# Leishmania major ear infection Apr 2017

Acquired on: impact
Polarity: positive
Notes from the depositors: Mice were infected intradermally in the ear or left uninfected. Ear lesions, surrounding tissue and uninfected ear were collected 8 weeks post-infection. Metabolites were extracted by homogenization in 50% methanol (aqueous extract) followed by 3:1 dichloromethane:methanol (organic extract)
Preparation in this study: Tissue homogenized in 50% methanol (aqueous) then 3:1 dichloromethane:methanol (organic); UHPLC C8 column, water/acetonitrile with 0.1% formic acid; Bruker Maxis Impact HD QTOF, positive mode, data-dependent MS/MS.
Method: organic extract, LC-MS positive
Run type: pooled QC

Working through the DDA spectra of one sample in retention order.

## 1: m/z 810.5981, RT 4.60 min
# small peaks, <5%
185.0820, 104.1135, 146.9870
# mid-size peaks, 5-25%
86.1037, 125.0050
# big peaks, >25%
184.0776 [C12H10NO+]
Assignment: Likely formula C46H84NO8P ([M+H]+, ion C46H85NO8P+). Likely class: Glycerophospholipids. Estimated probability 0.94.

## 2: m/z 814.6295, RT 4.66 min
# small peaks, <5%
104.1116
# mid-size peaks, 5-25%
86.1038, 125.0054, 185.0809
# big peaks, >25%
184.0777 [C12H10NO+]
Assignment: Likely formula C46H88NO8P ([M+H]+, ion C46H89NO8P+). Likely class: Glycerophospholipids. Estimated probability 0.98.

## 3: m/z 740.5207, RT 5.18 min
# mid-size peaks, 5-25%
95.0921, 125.0062, 600.5098, 109.1065, 740.5273 [precursor], 185.0840, 79.0610, 83.0914, 682.4741, 306.2826 [C20H36NO+]
# big peaks, >25%
184.0779 [C12H10NO+], 81.0777, 599.5068 [C39H67O4+], 86.1035
Assignment: Ion formula C41H75NO8P+; adduct and structure open. Likely class: Glycerophospholipids. Estimated probability 0.99.

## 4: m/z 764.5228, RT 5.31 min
# small peaks, <5%
81.0768, 624.5042, 79.0613, 95.0924, 104.1137, 87.1058, 146.9853, 91.0605, 109.1069
# mid-size peaks, 5-25%
86.1036, 125.0055, 185.0787, 623.5071 [C41H67O4+]
# big peaks, >25%
184.0776 [C12H10NO+]
Assignment: Ion formula C43H75NO8P+; adduct and structure open. Likely class: Glycerophospholipids. Estimated probability 0.99.

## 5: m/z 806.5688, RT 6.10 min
# small peaks, <5%
185.0803, 95.0917, 81.0777, 625.5162, 749.5052
# mid-size peaks, 5-25%
125.0056, 146.9870
# big peaks, >25%
184.0775 [C12H10NO+], 86.1034
Assignment: Lipid PC 38:6 (C46H80NO8P, [M+H]+); chains and positions are not fixed. Estimated probability 0.98.

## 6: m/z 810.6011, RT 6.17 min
# small peaks, <5%
810.6036 [precursor], 625.5181, 95.0926, 81.0769, 603.5346
# mid-size peaks, 5-25%
125.0055, 146.9871, 808.5830, 185.0814, 749.5095
# big peaks, >25%
184.0777 [C12H10NO+], 86.1036
Assignment: Likely formula C46H84NO8P ([M+H]+, ion C46H85NO8P+). Likely class: Glycerophospholipids. Estimated probability 1.00.

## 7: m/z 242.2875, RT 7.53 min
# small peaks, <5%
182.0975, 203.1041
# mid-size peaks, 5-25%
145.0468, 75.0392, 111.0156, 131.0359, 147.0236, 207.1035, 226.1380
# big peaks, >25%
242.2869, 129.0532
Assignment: No annotation.

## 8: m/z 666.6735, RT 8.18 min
# mid-size peaks, 5-25%
648.6704 [C43H86NO2+ (H2O lost)], 95.0927, 270.2805 [C17H36NO+], 396.4247 [C26H54NO+], 251.2581, 268.2642 [C17H34NO+], 649.6701, 238.2556 [C16H32N+], 96.0886, 252.2677 [C17H34N+], 81.0763, 288.2833
# big peaks, >25%
250.2558 [C17H32N+], 82.0725
Assignment: Likely formula C43H87NO3 ([M+H]+, ion C43H88NO3+). Likely class: Sphingolipids. Estimated probability 0.94.

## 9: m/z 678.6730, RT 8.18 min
# mid-size peaks, 5-25%
265.2734, 292.3010 [C20H38N+], 282.2837, 660.6746 [C44H86NO2+ (H2O lost)], 252.2715 [C17H34N+], 280.3044, 396.4225 [C26H54NO+], 293.3083, 81.0772, 250.2540 [C17H32N+], 310.3129 [C20H40NO+], 236.2392 [C16H30N+]
# big peaks, >25%
264.2725, 82.0720
Assignment: Level 3: Cer 18:1;O2/26:0 | C44H87NO3 | [M+H]+.
